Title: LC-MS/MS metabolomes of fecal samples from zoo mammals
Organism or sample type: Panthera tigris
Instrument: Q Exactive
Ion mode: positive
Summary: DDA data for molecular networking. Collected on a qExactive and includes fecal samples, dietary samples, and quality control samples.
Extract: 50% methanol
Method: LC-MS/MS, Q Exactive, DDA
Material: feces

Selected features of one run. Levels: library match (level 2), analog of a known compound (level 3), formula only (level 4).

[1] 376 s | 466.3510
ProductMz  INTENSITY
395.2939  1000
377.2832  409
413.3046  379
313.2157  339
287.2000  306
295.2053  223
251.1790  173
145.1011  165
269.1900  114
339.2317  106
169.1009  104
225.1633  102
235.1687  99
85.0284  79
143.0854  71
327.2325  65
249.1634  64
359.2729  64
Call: Ion C27H48NO5+, likely [M+NH4]+ of C27H44O5; structure open. Confidence 0.95.
Annotated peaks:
  413.3046: C27H41O3+
  395.2939: C27H39O2+
  377.2832: C27H37O+
  251.1790: C19H23+
  249.1634: C19H21+
  235.1687: C15H23O2+
  225.1633: C17H21+
  169.1009: C13H13+
  145.1011: C11H13+
  143.0854: C11H11+
  85.0284: C4H5O2+
Structure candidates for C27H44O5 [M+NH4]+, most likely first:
  3alpha,12alpha-Dihydroxy-7-oxo-5beta-cholestan-26-oic acid, CC(CCCC(C)C1CCC2C3C(=O)CC4CC(O)CCC4(C)C3CC(O)C12C)C(=O)O 15%
  CC1(C)CCC(C(C)(O)C2CCC3(O)C4=CCC5CC(O)C(O)CC5(C)C4CCC23C)O1 4%
  something else 81%

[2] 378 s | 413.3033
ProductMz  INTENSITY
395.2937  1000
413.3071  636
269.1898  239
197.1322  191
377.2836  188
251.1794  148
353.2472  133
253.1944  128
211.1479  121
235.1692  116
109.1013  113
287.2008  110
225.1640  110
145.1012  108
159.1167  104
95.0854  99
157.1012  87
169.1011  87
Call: Level 3: related to the [M+H-2H2O]+ ion of trihydroxycholestanoic acid, CC(CCCC(C)C1CCC2C3C(O)CC4CC(O)CCC4(C)C3CC(O)C12C)C(=O)O, with -H2 (-2.0157 Da). Ion formula C27H41O3+. Treat the relationship as a lead only. Co-elutes with 1, which gives this ion as a fragment: possibly formed in the source.
Annotated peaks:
  413.3071: precursor
  395.2937: C27H39O2+
  377.2836: C27H37O+
  353.2472: C24H33O2+
  287.2008: C19H27O2+
  253.1944: C19H25+
  251.1794: C19H23+
  235.1692: C15H23O2+
  225.1640: C17H21+
  211.1479: C16H19+
  197.1322: C15H17+
  169.1011: C13H13+
  159.1167: C12H15+
  157.1012: C12H13+
  145.1012: C11H13+
  109.1013: C8H13+
  95.0854: C7H11+

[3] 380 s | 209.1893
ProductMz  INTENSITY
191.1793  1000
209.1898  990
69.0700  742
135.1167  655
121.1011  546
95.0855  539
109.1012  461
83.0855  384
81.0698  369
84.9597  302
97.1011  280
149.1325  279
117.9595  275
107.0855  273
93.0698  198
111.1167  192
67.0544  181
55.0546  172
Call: Composition C14H25O+; not identified further. Confidence 1.00.
Annotated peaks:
  209.1898: precursor
  191.1793: C14H23+
  149.1325: C11H17+
  135.1167: C10H15+
  121.1011: C9H13+
  111.1167: C8H15+
  109.1012: C8H13+
  107.0855: C8H11+
  97.1011: C7H13+
  95.0855: C7H11+
  93.0698: C7H9+
  83.0855: C6H11+
  81.0698: C6H9+
  69.0700: C5H9+
  67.0544: C5H7+
  55.0546: C4H7+

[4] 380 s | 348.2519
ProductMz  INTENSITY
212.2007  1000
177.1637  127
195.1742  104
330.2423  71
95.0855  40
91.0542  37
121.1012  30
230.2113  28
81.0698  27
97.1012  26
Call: Composition C21H34NO3+; not identified further. Confidence 0.99.
Annotated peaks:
  330.2423: C21H32NO2+
  212.2007: C13H26NO+
  195.1742: C13H23O+
  177.1637: C13H21+

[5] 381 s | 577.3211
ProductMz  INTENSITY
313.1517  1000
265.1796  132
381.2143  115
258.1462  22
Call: No confident match or formula.

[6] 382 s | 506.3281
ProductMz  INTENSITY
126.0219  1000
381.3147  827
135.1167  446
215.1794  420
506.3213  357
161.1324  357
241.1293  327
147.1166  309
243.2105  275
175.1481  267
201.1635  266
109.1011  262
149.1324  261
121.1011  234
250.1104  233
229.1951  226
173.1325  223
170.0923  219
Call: Composition C29H48NO4S+; not identified further. Confidence 1.00.
Annotated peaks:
  381.3147: C27H41O+
  250.1104: C10H20NO4S+
  243.2105: C18H27+
  229.1951: C17H25+
  215.1794: C16H23+
  201.1635: C15H21+
  175.1481: C13H19+
  173.1325: C13H17+
  161.1324: C12H17+
  149.1324: C11H17+
  147.1166: C11H15+
  135.1167: C10H15+
  126.0219: C2H8NO3S+
  121.1011: C9H13+
  109.1011: C8H13+

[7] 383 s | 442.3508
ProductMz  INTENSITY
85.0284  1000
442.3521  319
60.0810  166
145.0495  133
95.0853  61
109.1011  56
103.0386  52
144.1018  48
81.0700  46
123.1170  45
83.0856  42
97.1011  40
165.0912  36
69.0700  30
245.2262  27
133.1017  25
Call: CAR 18:1;O, C25H47NO5, [M+H]+; acylcarnitine by its class-specific fragments.
Annotated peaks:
  442.3521: precursor
  145.0495: C6H9O4+
  144.1018: C7H14NO2+
  123.1170: C9H15+
  109.1011: C8H13+
  103.0386: C4H7O3+
  95.0853: C7H11+
  85.0284: C4H5O2+
  83.0856: C6H11+
  81.0700: C6H9+
  60.0810: C3H10N+

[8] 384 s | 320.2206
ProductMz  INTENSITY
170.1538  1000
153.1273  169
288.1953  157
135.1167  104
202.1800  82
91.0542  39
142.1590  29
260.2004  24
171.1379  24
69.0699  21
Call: Ion C19H30NO3+, likely [M+H]+ of C19H29NO3; structure open. Confidence 0.99.
Annotated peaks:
  288.1953: C18H26NO2+
  202.1800: C11H24NO2+
  170.1538: C10H20NO+
  153.1273: C10H17O+
  135.1167: C10H15+
Structure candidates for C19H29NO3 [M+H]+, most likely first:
  COC(=O)CCCCCCCCCNC(=O)Cc1ccccc1 (in silico) 16%
  11-[(2-phenylacetyl)amino]undecanoic acid, O=C(O)CCCCCCCCCCNC(=O)Cc1ccccc1 5%
  something else 79%

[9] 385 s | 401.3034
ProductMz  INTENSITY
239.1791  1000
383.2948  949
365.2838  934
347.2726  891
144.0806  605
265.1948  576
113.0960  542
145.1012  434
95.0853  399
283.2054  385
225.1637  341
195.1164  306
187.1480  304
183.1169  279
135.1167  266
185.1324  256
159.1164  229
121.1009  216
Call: Composition C26H41O3+; not identified further. Confidence 1.00.
Annotated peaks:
  383.2948: C26H39O2+
  365.2838: C26H37O+
  347.2726: C26H35+
  283.2054: C20H27O+
  239.1791: C18H23+
  225.1637: C17H21+
  195.1164: C15H15+
  187.1480: C14H19+
  185.1324: C14H17+
  183.1169: C14H15+
  159.1164: C12H15+
  145.1012: C11H13+
  135.1167: C10H15+
  121.1009: C9H13+
  113.0960: C7H13O+
  95.0853: C7H11+

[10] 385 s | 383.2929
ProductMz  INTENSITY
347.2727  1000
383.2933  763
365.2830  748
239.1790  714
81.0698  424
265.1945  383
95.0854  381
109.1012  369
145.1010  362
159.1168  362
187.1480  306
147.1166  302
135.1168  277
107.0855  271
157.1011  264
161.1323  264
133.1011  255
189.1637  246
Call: Composition C26H39O2+; not identified further. Confidence 0.99. May be an in-source fragment of 9.
Annotated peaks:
  383.2933: precursor
  365.2830: C26H37O+
  347.2727: C26H35+
  265.1945: C20H25+
  239.1790: C18H23+
  189.1637: C14H21+
  187.1480: C14H19+
  161.1323: C12H17+
  159.1168: C12H15+
  157.1011: C12H13+
  147.1166: C11H15+
  145.1010: C11H13+
  135.1168: C10H15+
  133.1011: C10H13+
  109.1012: C8H13+
  107.0855: C8H11+
  95.0854: C7H11+
  81.0698: C6H9+

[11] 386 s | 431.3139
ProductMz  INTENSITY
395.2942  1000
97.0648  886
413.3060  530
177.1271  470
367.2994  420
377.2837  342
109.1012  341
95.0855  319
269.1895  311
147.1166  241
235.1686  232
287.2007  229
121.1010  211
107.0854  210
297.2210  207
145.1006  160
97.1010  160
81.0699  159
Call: Level 3: C27H42O4 | [M+H]+ | CC(CCCC(C)C1CCC2C3C(O)CC4=CC(=O)CCC4(C)C3CCC12C)C(=O)O or isomer The spectrum does not separate it from CC(CCCC(C)C1CCC2C3C(O)C=C4CC(=O)CCC4(C)C3CCC12C)C(=O)O.
Annotated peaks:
  413.3060: C27H41O3+
  395.2942: C27H39O2+
  377.2837: C27H37O+
  367.2994: C26H39O+
  297.2210: C21H29O+
  269.1895: C19H25O+
  177.1271: C12H17O+
  147.1166: C11H15+
  145.1006: C11H13+
  121.1010: C9H13+
  109.1012: C8H13+
  107.0854: C8H11+
  97.0648: C6H9O+
  95.0855: C7H11+
  81.0699: C6H9+

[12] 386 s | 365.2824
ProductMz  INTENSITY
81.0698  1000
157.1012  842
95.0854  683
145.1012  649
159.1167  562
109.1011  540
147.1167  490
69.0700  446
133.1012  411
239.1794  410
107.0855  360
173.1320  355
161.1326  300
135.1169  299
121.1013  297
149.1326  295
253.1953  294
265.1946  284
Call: Composition C26H37O+; not identified further. May be an in-source fragment. Confidence 0.94. Possibly an in-source product of 9.
Annotated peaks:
  265.1946: C20H25+
  253.1953: C19H25+
  239.1794: C18H23+
  173.1320: C13H17+
  161.1326: C12H17+
  159.1167: C12H15+
  157.1012: C12H13+
  149.1326: C11H17+
  147.1167: C11H15+
  145.1012: C11H13+
  135.1169: C10H15+
  133.1012: C10H13+
  121.1013: C9H13+
  109.1011: C8H13+
  107.0855: C8H11+
  95.0854: C7H11+
  81.0698: C6H9+
  69.0700: C5H9+

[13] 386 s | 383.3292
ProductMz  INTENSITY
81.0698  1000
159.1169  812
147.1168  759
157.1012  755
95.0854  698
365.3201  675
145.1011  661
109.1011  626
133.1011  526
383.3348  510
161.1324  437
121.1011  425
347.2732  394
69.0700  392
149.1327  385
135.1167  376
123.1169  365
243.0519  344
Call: Putatively 24-oxocholesterol (LMST01010133) (C27H44O2, [M+H-H2O]+): C1CC(O)CC2=CCC3C(CCC4(C)C(C(C)CCC(=O)C(C)C)CCC34)C12C.
Annotated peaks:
  383.3348: precursor
  365.3201: C27H41+
  161.1324: C12H17+
  159.1169: C12H15+
  157.1012: C12H13+
  149.1327: C11H17+
  147.1168: C11H15+
  145.1011: C11H13+
  135.1167: C10H15+
  133.1011: C10H13+
  123.1169: C9H15+
  121.1011: C9H13+
  109.1011: C8H13+
  95.0854: C7H11+
  81.0698: C6H9+
  69.0700: C5H9+

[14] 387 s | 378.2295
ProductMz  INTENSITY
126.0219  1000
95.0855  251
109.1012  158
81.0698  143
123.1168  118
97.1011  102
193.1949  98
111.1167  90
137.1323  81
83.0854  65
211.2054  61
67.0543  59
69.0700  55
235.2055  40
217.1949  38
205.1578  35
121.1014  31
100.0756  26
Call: Ion C18H36NO5S+, likely [M+H]+ of C18H35NO5S; structure open. Confidence 0.90.
Annotated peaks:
  235.2055: C16H27O+
  211.2054: C14H27O+
  193.1949: C14H25+
  137.1323: C10H17+
  126.0219: C2H8NO3S+
  123.1168: C9H15+
  111.1167: C8H15+
  109.1012: C8H13+
  97.1011: C7H13+
  95.0855: C7H11+
  83.0854: C6H11+
  81.0698: C6H9+
  69.0700: C5H9+
  67.0543: C5H7+

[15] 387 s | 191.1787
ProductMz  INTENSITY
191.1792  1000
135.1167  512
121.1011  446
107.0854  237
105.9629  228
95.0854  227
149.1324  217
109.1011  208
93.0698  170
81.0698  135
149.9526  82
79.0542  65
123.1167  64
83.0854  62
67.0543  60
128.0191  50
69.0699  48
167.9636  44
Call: Composition C14H23+; not identified further. Confidence 1.00.
Annotated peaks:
  191.1792: precursor
  149.1324: C11H17+
  135.1167: C10H15+
  123.1167: C9H15+
  121.1011: C9H13+
  109.1011: C8H13+
  107.0854: C8H11+
  95.0854: C7H11+
  93.0698: C7H9+
  83.0854: C6H11+
  81.0698: C6H9+
  79.0542: C6H7+
  69.0699: C5H9+
  67.0543: C5H7+

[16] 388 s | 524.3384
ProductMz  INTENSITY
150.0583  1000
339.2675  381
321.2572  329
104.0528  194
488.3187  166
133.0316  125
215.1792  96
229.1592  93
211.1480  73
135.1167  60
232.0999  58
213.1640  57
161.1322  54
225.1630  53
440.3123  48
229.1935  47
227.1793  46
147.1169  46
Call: Level 2: Met-DCA | C29H49NO5S | [M+H]+ | CSCCC(NC(=O)CCC(C)C1CCC2C3CCC4CC(O)CCC4(C)C3CC(O)C12C)C(=O)O The spectrum does not separate it from Met-HDCA (CSCCC(NC(=O)CCC(C)C1CCC2C3CC(O)C4CC(O)CCC4(C)C3CCC12C)C(=O)O).
Annotated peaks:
  488.3187: C29H46NO3S+
  339.2675: C24H35O+
  232.0999: C10H18NO3S+
  229.1592: C16H21O+
  227.1793: C17H23+
  225.1630: C17H21+
  215.1792: C16H23+
  213.1640: C16H21+
  211.1480: C16H19+
  161.1322: C12H17+
  150.0583: C5H12NO2S+
  147.1169: C11H15+
  135.1167: C10H15+
  133.0316: C5H9O2S+
  104.0528: C4H10NS+

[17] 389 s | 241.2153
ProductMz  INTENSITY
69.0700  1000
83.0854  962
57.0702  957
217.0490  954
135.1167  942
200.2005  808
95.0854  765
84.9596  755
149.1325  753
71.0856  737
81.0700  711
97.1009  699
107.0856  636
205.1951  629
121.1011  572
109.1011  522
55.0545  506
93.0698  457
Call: Composition C15H29O2+; not identified further. Confidence 1.00.
Annotated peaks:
  205.1951: C15H25+
  121.1011: C9H13+
  109.1011: C8H13+
  107.0856: C8H11+
  97.1009: C7H13+
  95.0854: C7H11+
  93.0698: C7H9+
  83.0854: C6H11+
  81.0700: C6H9+
  71.0856: C5H11+
  69.0700: C5H9+
  57.0702: C4H9+
  55.0545: C4H7+

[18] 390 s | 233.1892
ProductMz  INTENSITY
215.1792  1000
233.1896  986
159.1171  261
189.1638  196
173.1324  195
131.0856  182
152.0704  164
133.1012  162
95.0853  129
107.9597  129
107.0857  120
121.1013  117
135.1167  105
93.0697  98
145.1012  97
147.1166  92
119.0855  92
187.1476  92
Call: Composition C16H25O+; not identified further. Confidence 1.00.
Annotated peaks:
  233.1896: precursor
  215.1792: C16H23+
  189.1638: C14H21+
  187.1476: C14H19+
  173.1324: C13H17+
  159.1171: C12H15+
  147.1166: C11H15+
  145.1012: C11H13+
  135.1167: C10H15+
  133.1012: C10H13+
  131.0856: C10H11+
  121.1013: C9H13+
  119.0855: C9H11+
  107.0857: C8H11+
  95.0853: C7H11+
  93.0697: C7H9+

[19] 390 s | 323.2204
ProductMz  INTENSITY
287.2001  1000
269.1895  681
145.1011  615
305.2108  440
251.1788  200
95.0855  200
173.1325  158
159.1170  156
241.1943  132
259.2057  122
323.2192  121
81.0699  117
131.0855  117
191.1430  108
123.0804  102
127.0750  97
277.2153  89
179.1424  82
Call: Composition C19H31O4+; not identified further. Confidence 0.99.
Annotated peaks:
  323.2192: precursor
  305.2108: C19H29O3+
  287.2001: C19H27O2+
  277.2153: C18H29O2+
  269.1895: C19H25O+
  259.2057: C18H27O+
  251.1788: C19H23+
  241.1943: C18H25+
  191.1430: C13H19O+
  179.1424: C12H19O+
  173.1325: C13H17+
  159.1170: C12H15+
  145.1011: C11H13+
  131.0855: C10H11+
  127.0750: C7H11O2+
  123.0804: C8H11O+
  95.0855: C7H11+
  81.0699: C6H9+

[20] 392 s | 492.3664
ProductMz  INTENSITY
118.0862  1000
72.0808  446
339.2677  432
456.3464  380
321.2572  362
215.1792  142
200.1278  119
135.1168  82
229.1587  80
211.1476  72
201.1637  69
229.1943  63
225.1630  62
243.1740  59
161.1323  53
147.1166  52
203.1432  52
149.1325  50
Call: Ion C29H50NO5+, likely [M+H]+ of C29H49NO5; structure open. Confidence 0.97.
Annotated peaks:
  456.3464: C29H46NO3+
  243.1740: C17H23O+
  229.1943: C17H25+
  229.1587: C16H21O+
  225.1630: C17H21+
  215.1792: C16H23+
  211.1476: C16H19+
  203.1432: C14H19O+
  201.1637: C15H21+
  200.1278: C10H18NO3+
  161.1323: C12H17+
  149.1325: C11H17+
  147.1166: C11H15+
  135.1168: C10H15+
  118.0862: C5H12NO2+
  72.0808: C4H10N+
